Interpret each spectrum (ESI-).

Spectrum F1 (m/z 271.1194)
(57.035 172) C3H5O-
(59.014 566) C2H3O2-
(87.009 256) C3H3O3-
(97.066 137) C6H9O-
(209.191 143)
(213.150 213)
(225.223 159)
(227.129 160) C12H19O4- (CO2 lost)
(253.182 182)
(271.119 999) precursor
Call: The ion is C13H19O6-. (p = 0.98). RT = 12.0 min Collision energy 28.

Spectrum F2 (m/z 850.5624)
(61.988 69)
(78.959 100) O3P-
(168.044 91) C4H11NO4P-
(255.233 567) C16H31O2-
(283.242 155) C21H31-
(303.233 74) C20H31O2-
(327.234 345) C22H31O2-
(790.542 999) C45H77NO8P- (C2H4O2 lost)
(791.537 170)
(850.550 97)
Call: phosphatidylcholine; PC 16:0_22:6; C46H80NO8P; [M+HCOO]-. Double-bond positions are not determined. RT = 12.0 min Collision energy 28.

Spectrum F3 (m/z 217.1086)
(57.035 231) C3H5O-
(59.014 226) C2H3O2-
(73.029 177)
(87.009 282) C3H3O3-
(97.066 327) C6H9O-
(155.035 160) C7H7O4- (C3H10O lost)
(159.066 126) C7H11O4- (C3H6O lost)
(184.859 133)
(215.105 139)
(217.108 999) precursor
Call: The ion is C10H17O5-. (p = 0.99). RT = 12.1 min Collision energy 28.

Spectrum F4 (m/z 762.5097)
(78.959 100) O3P-
(140.012 107) C2H7NO4P-
(196.038 66) C5H11NO5P-
(229.198 55)
(255.233 999) C16H31O2-
(283.243 254) C21H31-
(300.970 59)
(327.234 613) C22H31O2-
(452.277 94) C21H43NO7P-
(762.509 792) precursor
Call: Fragments are those of a phosphatidylethanolamine. Mass fits PE 16:0_22:6, C43H74NO8P, as [M-H]-. Double-bond positions are not determined. RT = 12.1 min Collision energy 28.

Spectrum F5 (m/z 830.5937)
(78.958 105) O3P-
(168.043 124) C4H11NO4P-
(255.234 136) C16H31O2-
(279.233 999) C18H31O2-
(280.237 99)
(283.265 385) C18H35O2-
(300.963 95)
(762.501 118)
(770.570 605) C43H81NO8P- (C2H4O2 lost)
(771.591 112) C44H84O8P- (CHNO2 lost)
Call: phosphatidylcholine; PC 18:0_18:2; C44H84NO8P; [M+HCOO]-. RT = 12.1 min Collision energy 28.

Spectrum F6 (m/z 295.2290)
(87.009 31) C3H3O3-
(90.962 28)
(92.928 40)
(171.103 47) C9H15O3-
(195.141 31)
(277.218 114) C18H29O2- (H2O lost)
(295.229 999) precursor
Call: The ion is C18H31O3-. Class: Fatty Acyls. (p = 1.00). RT = 12.1 min Collision energy 28.

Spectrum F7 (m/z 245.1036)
(57.035 79) C3H5O-
(59.014 359) C2H3O2-
(73.029 119) C3H5O2-
(87.009 999) C3H3O3-
(143.072 166) C7H11O3-
(183.102 213) C10H15O3- (CH2O3 lost)
(185.082 349) C9H13O4- (C2H4O2 lost)
(187.098 134) C9H15O4- (C2H2O2 lost)
(201.112 140)
(245.103 980) precursor
Call: The ion is C11H17O6-. (p = 1.00). RT = 12.1 min Collision energy 28.

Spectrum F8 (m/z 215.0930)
(59.014 241) C2H3O2-
(80.965 123)
(87.009 122) C3H3O3-
(106.981 149)
(125.097 242) C8H13O- (C2H2O4 lost)
(153.092 134) C9H13O2- (CH2O3 lost)
(153.129 188)
(171.103 744) C9H15O3- (CO2 lost)
(197.118 151)
(215.092 999) precursor
Call: The ion is C10H15O5-. (p = 1.00). RT = 12.1 min Collision energy 28.

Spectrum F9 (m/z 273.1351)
(57.035 173) C3H5O-
(59.014 629) C2H3O2-
(73.029 92) C3H5O2-
(87.009 445) C3H3O3-
(99.045 112) C5H7O2-
(125.061 81) C7H9O2-
(169.088 147) C9H13O3-
(213.077 589) C10H13O5- (C3H8O lost)
(216.910 104)
(273.134 999) precursor
Call: The ion is C13H21O6-. (p = 1.00). RT = 12.1 min Collision energy 28.

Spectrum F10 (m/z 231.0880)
(59.014 201) C2H3O2-
(87.009 186) C3H3O3-
(94.925 153)
(143.071 213) C7H11O3- (C3H4O3 lost)
(157.931 105)
(173.046 146) C7H9O5- (C3H6O lost)
(175.941 111)
(187.942 190)
(213.078 152) C10H13O5- (H2O lost)
(231.088 999) precursor
Call: The ion is C10H15O6-. (p = 0.99). RT = 12.1 min Collision energy 28.

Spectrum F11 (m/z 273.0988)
(57.035 279) C3H5O-
(59.014 963) C2H3O2-
(73.029 151) C3H5O2-
(87.009 494) C3H3O3-
(97.066 96) C6H9O-
(113.061 193) C6H9O2-
(139.077 89) C8H11O2-
(169.088 151) C9H13O3-
(213.077 999) C10H13O5- (C2H4O2 lost)
(273.098 769) precursor
Call: The ion is C12H17O7-. (p = 0.99). RT = 12.1 min Collision energy 28.

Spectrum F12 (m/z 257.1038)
(57.035 577) C3H5O-
(59.014 501) C2H3O2-
(87.009 640) C3H3O3-
(137.061 454) C8H9O2-
(153.092 473) C9H13O2-
(155.071 448) C8H11O3-
(195.104 270) C11H15O3- (CH2O3 lost)
(197.082 260) C10H13O4- (C2H4O2 lost)
(213.114 295) C11H17O4- (CO2 lost)
(257.103 999) precursor
Call: The ion is C12H17O6-. (p = 0.99). RT = 12.1 min Collision energy 28.

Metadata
Organism: Mus musculus
Instrument: Thermo Q Exactive HF hybrid Orbitrap
Medium: standard chow diet
Material: liver
Study: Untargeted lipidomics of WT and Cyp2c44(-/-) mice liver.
